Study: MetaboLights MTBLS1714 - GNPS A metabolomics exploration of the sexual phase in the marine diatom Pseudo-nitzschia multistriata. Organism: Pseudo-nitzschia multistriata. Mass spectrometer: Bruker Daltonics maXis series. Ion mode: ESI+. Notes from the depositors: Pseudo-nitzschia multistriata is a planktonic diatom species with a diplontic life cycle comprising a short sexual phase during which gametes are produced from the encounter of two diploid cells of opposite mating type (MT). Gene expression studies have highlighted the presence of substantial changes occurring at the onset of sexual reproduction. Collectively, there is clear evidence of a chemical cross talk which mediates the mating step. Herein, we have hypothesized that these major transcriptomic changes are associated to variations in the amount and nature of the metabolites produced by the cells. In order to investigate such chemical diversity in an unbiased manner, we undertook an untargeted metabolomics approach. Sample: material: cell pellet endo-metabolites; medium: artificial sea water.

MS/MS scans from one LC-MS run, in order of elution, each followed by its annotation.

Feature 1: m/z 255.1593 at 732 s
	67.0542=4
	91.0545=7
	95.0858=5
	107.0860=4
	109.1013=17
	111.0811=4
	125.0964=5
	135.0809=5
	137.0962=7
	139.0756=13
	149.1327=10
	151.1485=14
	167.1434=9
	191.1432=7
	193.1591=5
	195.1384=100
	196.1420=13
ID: Composition C14H23O4+; not identified further.
Peaks:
  195.1384 C12H19O2+ (loss of C2H4O2)
  193.1591 C13H21O+ (loss of CH2O3)
  191.1432 C13H19O+ (loss of CH2O2 + H2O)
  167.1434 C11H19O+ (loss of C3H4O3)
  151.1485 C11H19+
  149.1327 C11H17+
  139.0756 C8H11O2+
  137.0962 C9H13O+
  135.0809 C9H11O+
  125.0964 C8H13O+
  111.0811 C7H11O+
  109.1013 C8H13+
  107.0860 C8H11+
  95.0858 C7H11+
  91.0545 C7H7+
  67.0542 C5H7+

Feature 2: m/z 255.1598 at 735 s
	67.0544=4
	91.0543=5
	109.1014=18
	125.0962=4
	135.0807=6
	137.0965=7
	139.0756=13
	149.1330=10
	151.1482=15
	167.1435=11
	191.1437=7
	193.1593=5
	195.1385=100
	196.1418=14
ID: Composition C14H23O4+; not identified further.
Peaks:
  195.1385 C12H19O2+ (loss of C2H4O2)
  193.1593 C13H21O+ (loss of CH2O3)
  191.1437 C13H19O+ (loss of CH2O2 + H2O)
  167.1435 C11H19O+ (loss of C3H4O3)
  151.1482 C11H19+
  149.1330 C11H17+
  139.0756 C8H11O2+
  137.0965 C9H13O+
  135.0807 C9H11O+
  125.0962 C8H13O+
  109.1014 C8H13+
  91.0543 C7H7+
  67.0544 C5H7+

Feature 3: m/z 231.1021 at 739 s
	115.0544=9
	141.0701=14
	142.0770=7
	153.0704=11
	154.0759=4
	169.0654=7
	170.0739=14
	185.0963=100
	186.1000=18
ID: Ion C14H15O3+, likely [M+H]+ of C14H14O3; structure open. Likely class: Naphthalenes.
Peaks:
  185.0963 C13H13O+ (loss of CH2O2)
  169.0654 C12H9O+ (loss of C2H6O2)
  153.0704 C12H9+ (loss of C2H6O3)
  141.0701 C11H9+ (loss of C3H6O3)
  115.0544 C9H7+

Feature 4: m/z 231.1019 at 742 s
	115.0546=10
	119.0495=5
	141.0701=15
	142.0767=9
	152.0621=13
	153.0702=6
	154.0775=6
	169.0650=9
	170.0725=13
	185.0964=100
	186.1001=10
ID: Ion C14H15O3+, likely [M+H]+ of C14H14O3; structure open.
Peaks:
  185.0964 C13H13O+ (loss of CH2O2)
  170.0725 C12H10O+•
  169.0650 C12H9O+ (loss of C2H6O2)
  153.0702 C12H9+ (loss of C2H6O3)
  152.0621 C12H8+•
  141.0701 C11H9+ (loss of C3H6O3)
  119.0495 C8H7O+
  115.0546 C9H7+

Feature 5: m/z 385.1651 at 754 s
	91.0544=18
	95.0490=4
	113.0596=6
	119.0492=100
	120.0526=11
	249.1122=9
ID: Ion C22H25O6+, likely [M+H]+ of C22H24O6; structure open.
Peaks:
  249.1122 C14H17O4+
  119.0492 C8H7O+
  113.0596 C6H9O2+
  95.0490 C6H7O+
  91.0544 C7H7+

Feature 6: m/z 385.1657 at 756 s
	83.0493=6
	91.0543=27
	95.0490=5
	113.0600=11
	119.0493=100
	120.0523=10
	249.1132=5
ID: Ion C22H25O6+, likely [M+H]+ of C22H24O6; structure open.
Peaks:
  249.1132 C14H17O4+
  119.0493 C8H7O+
  113.0600 C6H9O2+
  95.0490 C6H7O+
  91.0543 C7H7+
  83.0493 C5H7O+

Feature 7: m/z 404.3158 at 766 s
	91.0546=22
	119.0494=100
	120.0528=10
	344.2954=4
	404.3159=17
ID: Composition C25H42NO3+; not identified further.
Peaks:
  404.3159 C25H42NO3+ precursor
  344.2954 C23H38NO+ (loss of C2H4O2)
  119.0494 C8H7O+
  91.0546 C7H7+

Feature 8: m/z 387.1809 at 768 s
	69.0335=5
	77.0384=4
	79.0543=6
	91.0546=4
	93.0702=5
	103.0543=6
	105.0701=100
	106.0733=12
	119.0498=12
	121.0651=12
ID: Composition C22H27O6+; not identified further.
Peaks:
  121.0651 C8H9O+
  119.0498 C8H7O+
  105.0701 C8H9+
  103.0543 C8H7+
  93.0702 C7H9+
  91.0546 C7H7+
  79.0543 C6H7+
  77.0384 C6H5+
  69.0335 C4H5O+

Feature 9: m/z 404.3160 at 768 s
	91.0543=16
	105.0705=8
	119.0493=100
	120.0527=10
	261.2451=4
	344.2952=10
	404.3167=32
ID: Composition C25H42NO3+; not identified further.
Peaks:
  404.3167 C25H42NO3+ precursor
  344.2952 C23H38NO+ (loss of C2H4O2)
  119.0493 C8H7O+
  105.0705 C8H9+
  91.0543 C7H7+

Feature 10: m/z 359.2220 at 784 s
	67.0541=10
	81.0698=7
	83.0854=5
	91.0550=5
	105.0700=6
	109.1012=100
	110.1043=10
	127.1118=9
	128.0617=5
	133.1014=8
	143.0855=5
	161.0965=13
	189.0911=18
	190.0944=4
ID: Composition C22H31O4+; not identified further.
Peaks:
  189.0911 C12H13O2+
  161.0965 C11H13O+
  143.0855 C11H11+
  133.1014 C10H13+
  127.1118 C8H15O+
  109.1012 C8H13+
  105.0700 C8H9+
  91.0550 C7H7+
  83.0854 C6H11+
  81.0698 C6H9+
  67.0541 C5H7+

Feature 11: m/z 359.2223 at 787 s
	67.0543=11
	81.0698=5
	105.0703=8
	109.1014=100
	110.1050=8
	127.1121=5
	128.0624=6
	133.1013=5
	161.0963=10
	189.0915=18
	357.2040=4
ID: Composition C22H31O4+; not identified further.
Peaks:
  189.0915 C12H13O2+
  161.0963 C11H13O+
  133.1013 C10H13+
  127.1121 C8H15O+
  109.1014 C8H13+
  105.0703 C8H9+
  81.0698 C6H9+
  67.0543 C5H7+

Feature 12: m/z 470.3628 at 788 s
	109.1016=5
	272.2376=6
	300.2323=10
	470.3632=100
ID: Composition C30H48NO3+; not identified further.
Peaks:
  470.3632 C30H48NO3+ precursor
  300.2323 C20H30NO+
  272.2376 C19H30N+
  109.1016 C8H13+

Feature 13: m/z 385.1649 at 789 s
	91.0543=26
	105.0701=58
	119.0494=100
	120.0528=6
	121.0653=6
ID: Tentative composition C22H25O6+.
Peaks:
  121.0653 C8H9O+
  119.0494 C8H7O+
  105.0701 C8H9+
  91.0543 C7H7+

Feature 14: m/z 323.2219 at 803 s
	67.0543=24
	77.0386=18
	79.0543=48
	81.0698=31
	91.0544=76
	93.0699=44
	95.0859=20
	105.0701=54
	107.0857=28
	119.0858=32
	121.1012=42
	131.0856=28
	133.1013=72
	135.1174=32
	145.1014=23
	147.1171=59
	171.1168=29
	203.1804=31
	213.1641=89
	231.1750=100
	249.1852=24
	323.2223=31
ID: Composition C19H31O4+; not identified further.
Peaks:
  323.2223 C19H31O4+ precursor
  249.1852 C16H25O2+ (loss of C3H6O2)
  231.1750 C16H23O+ (loss of C3H8O3)
  213.1641 C16H21+
  203.1804 C15H23+
  171.1168 C13H15+
  147.1171 C11H15+
  145.1014 C11H13+
  135.1174 C10H15+
  133.1013 C10H13+
  131.0856 C10H11+
  121.1012 C9H13+
  119.0858 C9H11+
  107.0857 C8H11+
  105.0701 C8H9+
  95.0859 C7H11+
  93.0699 C7H9+
  91.0544 C7H7+
  81.0698 C6H9+
  79.0543 C6H7+
  77.0386 C6H5+
  67.0543 C5H7+

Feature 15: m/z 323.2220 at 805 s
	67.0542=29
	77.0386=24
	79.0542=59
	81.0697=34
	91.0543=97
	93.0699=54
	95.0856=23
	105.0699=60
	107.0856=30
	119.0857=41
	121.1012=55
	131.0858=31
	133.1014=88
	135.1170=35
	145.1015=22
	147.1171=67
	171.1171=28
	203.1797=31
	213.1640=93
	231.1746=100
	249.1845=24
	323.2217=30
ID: Composition C19H31O4+; not identified further.
Peaks:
  323.2217 C19H31O4+ precursor
  249.1845 C16H25O2+ (loss of C3H6O2)
  231.1746 C16H23O+ (loss of C3H8O3)
  213.1640 C16H21+
  203.1797 C15H23+
  171.1171 C13H15+
  147.1171 C11H15+
  145.1015 C11H13+
  135.1170 C10H15+
  133.1014 C10H13+
  131.0858 C10H11+
  121.1012 C9H13+
  119.0857 C9H11+
  107.0856 C8H11+
  105.0699 C8H9+
  95.0856 C7H11+
  93.0699 C7H9+
  91.0543 C7H7+
  81.0697 C6H9+
  79.0542 C6H7+
  77.0386 C6H5+
  67.0542 C5H7+

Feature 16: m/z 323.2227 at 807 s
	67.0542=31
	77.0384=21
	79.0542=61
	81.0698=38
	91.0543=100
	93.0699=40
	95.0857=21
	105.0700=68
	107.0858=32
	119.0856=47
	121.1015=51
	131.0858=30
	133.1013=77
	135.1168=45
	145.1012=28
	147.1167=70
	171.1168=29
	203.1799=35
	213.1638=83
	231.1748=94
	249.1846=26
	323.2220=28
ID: Composition C19H31O4+; not identified further.
Peaks:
  323.2220 C19H31O4+ precursor
  249.1846 C16H25O2+ (loss of C3H6O2)
  231.1748 C16H23O+ (loss of C3H8O3)
  213.1638 C16H21+
  203.1799 C15H23+
  171.1168 C13H15+
  147.1167 C11H15+
  145.1012 C11H13+
  135.1168 C10H15+
  133.1013 C10H13+
  131.0858 C10H11+
  121.1015 C9H13+
  119.0856 C9H11+
  107.0858 C8H11+
  105.0700 C8H9+
  95.0857 C7H11+
  93.0699 C7H9+
  91.0543 C7H7+
  81.0698 C6H9+
  79.0542 C6H7+
  77.0384 C6H5+
  67.0542 C5H7+

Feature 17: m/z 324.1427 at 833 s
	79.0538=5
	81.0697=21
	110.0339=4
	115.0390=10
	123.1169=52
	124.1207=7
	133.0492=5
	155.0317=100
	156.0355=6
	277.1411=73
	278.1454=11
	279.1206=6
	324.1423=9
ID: Ion C14H23NNaO6+, likely [M+Na]+ of C14H23NO6; structure open.
Peaks:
  324.1423 C14H23NNaO6+ precursor
  279.1206 C13H20NaO5+ (loss of CH3NO)
  155.0317 C5H8NaO4+
  133.0492 C5H9O4+
  123.1169 C9H15+
  115.0390 C5H7O3+
  81.0697 C6H9+
  79.0538 C6H7+

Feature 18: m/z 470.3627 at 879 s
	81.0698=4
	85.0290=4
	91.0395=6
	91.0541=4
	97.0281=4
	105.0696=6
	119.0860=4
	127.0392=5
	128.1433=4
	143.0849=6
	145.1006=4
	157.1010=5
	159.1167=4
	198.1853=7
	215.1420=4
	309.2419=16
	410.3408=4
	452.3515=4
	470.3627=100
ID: Tentative composition C30H48NO3+.
Peaks:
  470.3627 C30H48NO3+ precursor
  452.3515 C30H46NO2+ (loss of H2O)
  410.3408 C28H44NO+ (loss of C2H4O2)
  309.2419 C19H33O3+
  198.1853 C12H24NO+
  159.1167 C12H15+
  157.1010 C12H13+
  145.1006 C11H13+
  143.0849 C11H11+
  128.1433 C8H18N+
  127.0392 C6H7O3+
  119.0860 C9H11+
  105.0696 C8H9+
  97.0281 C5H5O2+
  91.0541 C7H7+
  91.0395 C3H7O3+
  85.0290 C4H5O2+
  81.0698 C6H9+

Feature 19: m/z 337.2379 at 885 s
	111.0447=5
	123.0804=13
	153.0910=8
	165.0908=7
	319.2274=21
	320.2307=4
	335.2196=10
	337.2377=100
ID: Ion C20H33O4+, likely [M+H]+ of C20H32O4; structure open.
Peaks:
  337.2377 C20H33O4+ precursor
  319.2274 C20H31O3+ (loss of H2O)
  165.0908 C10H13O2+
  153.0910 C9H13O2+
  123.0804 C8H11O+
  111.0447 C6H7O2+

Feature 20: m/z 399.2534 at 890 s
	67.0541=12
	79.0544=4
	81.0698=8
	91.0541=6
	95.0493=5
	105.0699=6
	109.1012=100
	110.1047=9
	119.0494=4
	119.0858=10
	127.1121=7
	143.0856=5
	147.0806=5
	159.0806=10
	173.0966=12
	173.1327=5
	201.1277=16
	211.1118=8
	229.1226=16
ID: Ion C25H35O4+, likely [M+H]+ of C25H34O4; structure open.
Peaks:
  229.1226 C15H17O2+
  211.1118 C15H15O+
  201.1277 C14H17O+
  173.1327 C13H17+
  173.0966 C12H13O+
  159.0806 C11H11O+
  147.0806 C10H11O+
  143.0856 C11H11+
  127.1121 C8H15O+
  119.0858 C9H11+
  119.0494 C8H7O+
  109.1012 C8H13+
  105.0699 C8H9+
  95.0493 C6H7O+
  91.0541 C7H7+
  81.0698 C6H9+
  79.0544 C6H7+
  67.0541 C5H7+
Possible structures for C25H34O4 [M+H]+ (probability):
  Apo-12a(2)-fucoxanthinal, CC(C=O)=CC=CC=C(C)C=CC=C(C)C(=O)CC12OC1(C)CC(O)CC2(C)C (30%)
  CC(C=O)=CC=CC=C(C)C=CC=C(C)C(O)=CC(=O)C1(C)CC(O)CC1(C)C (17%)
  not listed (53%)

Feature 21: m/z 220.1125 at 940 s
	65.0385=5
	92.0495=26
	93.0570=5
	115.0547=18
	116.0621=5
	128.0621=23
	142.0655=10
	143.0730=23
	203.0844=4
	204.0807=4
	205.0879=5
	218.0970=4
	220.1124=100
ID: Composition C16H14N+; not identified further.
Peaks:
  220.1124 C16H14N+ precursor
  204.0807 C15H10N+ (loss of CH4)
  143.0730 C10H9N+•
  142.0655 C10H8N+ (loss of C6H6)
  128.0621 C10H8+•
  116.0621 C9H8+•
  115.0547 C9H7+
  93.0570 C6H7N+•
  92.0495 C6H6N+
  65.0385 C5H5+

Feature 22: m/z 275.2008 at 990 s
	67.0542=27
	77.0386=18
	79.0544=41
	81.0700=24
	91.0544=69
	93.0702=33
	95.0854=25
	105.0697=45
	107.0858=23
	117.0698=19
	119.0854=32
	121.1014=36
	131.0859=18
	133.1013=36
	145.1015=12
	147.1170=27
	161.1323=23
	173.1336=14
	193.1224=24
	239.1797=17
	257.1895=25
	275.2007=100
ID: Composition C18H27O2+; not identified further. Likely class: Fatty Acyls.
Peaks:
  275.2007 C18H27O2+ precursor
  257.1895 C18H25O+ (loss of H2O)
  239.1797 C18H23+ (loss of 2 H2O)
  193.1224 C12H17O2+ (loss of C6H10)
  173.1336 C13H17+
  161.1323 C12H17+
  147.1170 C11H15+
  145.1015 C11H13+
  133.1013 C10H13+
  131.0859 C10H11+
  121.1014 C9H13+
  119.0854 C9H11+
  117.0698 C9H9+
  107.0858 C8H11+
  105.0697 C8H9+
  95.0854 C7H11+
  93.0702 C7H9+
  91.0544 C7H7+
  81.0700 C6H9+
  79.0544 C6H7+
  77.0386 C6H5+
  67.0542 C5H7+

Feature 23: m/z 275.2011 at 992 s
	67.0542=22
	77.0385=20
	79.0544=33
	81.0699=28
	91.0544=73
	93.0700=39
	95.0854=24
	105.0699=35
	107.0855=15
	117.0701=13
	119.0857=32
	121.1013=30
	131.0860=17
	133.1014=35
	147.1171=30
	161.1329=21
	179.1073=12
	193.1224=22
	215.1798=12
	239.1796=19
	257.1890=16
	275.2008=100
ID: Composition C18H27O2+; not identified further. Likely class: Fatty Acyls.
Peaks:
  275.2008 C18H27O2+ precursor
  239.1796 C18H23+ (loss of 2 H2O)
  215.1798 C16H23+ (loss of C2H4O2)
  193.1224 C12H17O2+ (loss of C6H10)
  179.1073 C11H15O2+ (loss of C7H12)
  161.1329 C12H17+
  147.1171 C11H15+
  133.1014 C10H13+
  131.0860 C10H11+
  121.1013 C9H13+
  119.0857 C9H11+
  117.0701 C9H9+
  107.0855 C8H11+
  105.0699 C8H9+
  95.0854 C7H11+
  93.0700 C7H9+
  91.0544 C7H7+
  81.0699 C6H9+
  79.0544 C6H7+
  77.0385 C6H5+
  67.0542 C5H7+

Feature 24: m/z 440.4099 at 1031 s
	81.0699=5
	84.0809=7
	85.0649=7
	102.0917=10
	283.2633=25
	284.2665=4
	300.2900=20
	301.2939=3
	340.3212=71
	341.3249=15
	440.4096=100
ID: Ion C27H54NO3+, likely [M+H]+ of C27H53NO3; structure open.
Peaks:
  440.4096 C27H54NO3+ precursor
  340.3212 C21H42NO2+
  300.2900 C18H38NO2+
  283.2633 C18H35O2+
  102.0917 C5H12NO+
  85.0649 C5H9O+
  84.0809 C5H10N+
  81.0699 C6H9+
Possible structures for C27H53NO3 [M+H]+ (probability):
  CCCCCCCCCCCCCCCC(=O)OCCN1C(C)(C)CC(O)CC1(C)C (in silico) (20%)
  not listed (80%)

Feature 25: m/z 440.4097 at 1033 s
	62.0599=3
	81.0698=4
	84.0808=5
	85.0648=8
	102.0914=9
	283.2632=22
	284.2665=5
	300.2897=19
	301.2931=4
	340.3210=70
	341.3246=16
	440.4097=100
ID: Ion C27H54NO3+, likely [M+H]+ of C27H53NO3; structure open. Likely class: Fatty Acyls.
Peaks:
  440.4097 C27H54NO3+ precursor
  340.3210 C21H42NO2+
  300.2897 C18H38NO2+
  283.2632 C18H35O2+
  102.0914 C5H12NO+
  85.0648 C5H9O+
  84.0808 C5H10N+
  81.0698 C6H9+
  62.0599 C2H8NO+
Possible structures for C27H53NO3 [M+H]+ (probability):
  CCCCCCCCCCCCCCCC(=O)OCCN1C(C)(C)CC(O)CC1(C)C (in silico) (20%)
  not listed (80%)
